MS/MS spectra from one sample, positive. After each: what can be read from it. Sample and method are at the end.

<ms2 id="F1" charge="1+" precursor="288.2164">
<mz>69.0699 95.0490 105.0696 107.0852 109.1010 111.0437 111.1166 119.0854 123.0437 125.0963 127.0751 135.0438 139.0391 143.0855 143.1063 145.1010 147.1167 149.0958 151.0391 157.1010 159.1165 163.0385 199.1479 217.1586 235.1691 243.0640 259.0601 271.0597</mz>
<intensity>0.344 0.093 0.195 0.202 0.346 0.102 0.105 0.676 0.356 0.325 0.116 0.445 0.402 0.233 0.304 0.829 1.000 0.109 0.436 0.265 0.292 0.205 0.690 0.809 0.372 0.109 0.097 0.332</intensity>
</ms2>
Ion C15H30NO4+, likely [M+NH4]+ of C15H26O4; structure open. (p = 0.99). It comes off at 519 s.
Assigned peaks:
235.1691 = C15H23O2+ (2 H2O + NH3 lost)
217.1586 = C15H21O+ (H9NO3 lost)
199.1479 = C15H19+ (H11NO4 lost)
159.1165 = C12H15+
157.1010 = C12H13+
149.0958 = C10H13O+
147.1167 = C11H15+
145.1010 = C11H13+
143.1063 = C8H15O2+
143.0855 = C11H11+
139.0391 = C7H7O3+
135.0438 = C8H7O2+
127.0751 = C7H11O2+
125.0963 = C8H13O+
123.0437 = C7H7O2+
119.0854 = C9H11+
111.1166 = C8H15+
111.0437 = C6H7O2+
109.1010 = C8H13+
107.0852 = C8H11+
105.0696 = C8H9+
95.0490 = C6H7O+
69.0699 = C5H9+

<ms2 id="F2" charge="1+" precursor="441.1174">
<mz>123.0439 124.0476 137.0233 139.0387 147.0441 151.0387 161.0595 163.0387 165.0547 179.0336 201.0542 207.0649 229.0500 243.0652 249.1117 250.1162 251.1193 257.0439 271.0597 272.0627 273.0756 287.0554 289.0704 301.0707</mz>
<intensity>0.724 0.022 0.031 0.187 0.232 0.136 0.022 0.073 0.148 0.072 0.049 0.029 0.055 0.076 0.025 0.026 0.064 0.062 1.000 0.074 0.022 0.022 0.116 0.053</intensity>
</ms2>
Ion C23H21O9+, likely [M+H]+ of C23H20O9; structure open. Class: Flavonoids. (p = 0.93). It comes off at 521 s.
Assigned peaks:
301.0707 = C16H13O6+
289.0704 = C15H13O6+
271.0597 = C15H11O5+
257.0439 = C14H9O5+
243.0652 = C14H11O4+
229.0500 = C13H9O4+
201.0542 = C12H9O3+
179.0336 = C9H7O4+
165.0547 = C9H9O3+
163.0387 = C9H7O3+
151.0387 = C8H7O3+
147.0441 = C9H7O2+
139.0387 = C7H7O3+
123.0439 = C7H7O2+

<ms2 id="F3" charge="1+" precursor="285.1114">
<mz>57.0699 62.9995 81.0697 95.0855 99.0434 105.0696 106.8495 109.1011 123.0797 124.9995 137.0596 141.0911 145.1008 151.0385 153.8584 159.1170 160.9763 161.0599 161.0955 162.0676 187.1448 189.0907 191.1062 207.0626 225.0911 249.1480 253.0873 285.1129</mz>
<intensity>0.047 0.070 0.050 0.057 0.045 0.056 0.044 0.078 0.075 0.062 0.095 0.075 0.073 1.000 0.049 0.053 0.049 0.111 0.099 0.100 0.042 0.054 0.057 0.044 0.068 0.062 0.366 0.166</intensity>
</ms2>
Composition C17H17O4+; not identified further. (p = 0.95). It comes off at 521 s.
Assigned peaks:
285.1129 = C17H17O4+ (precursor)
225.0911 = C15H13O2+ (C2H4O2 lost)
189.0907 = C12H13O2+ (C5H4O2 lost)
162.0676 = C10H10O2+•
161.0955 = C11H13O+
161.0599 = C10H9O2+
151.0385 = C8H7O3+
145.1008 = C11H13+
137.0596 = C8H9O2+
123.0797 = C8H11O+
105.0696 = C8H9+
99.0434 = C5H7O2+
95.0855 = C7H11+
81.0697 = C6H9+
57.0699 = C4H9+

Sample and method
Organisms in the study include: Aspergillaceae sp., Meruliaceae sp.
Instrument: Q Exactive Plus
This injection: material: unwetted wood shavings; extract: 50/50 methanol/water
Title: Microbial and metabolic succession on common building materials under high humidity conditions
Keywords: metabolomics, built environment, wood
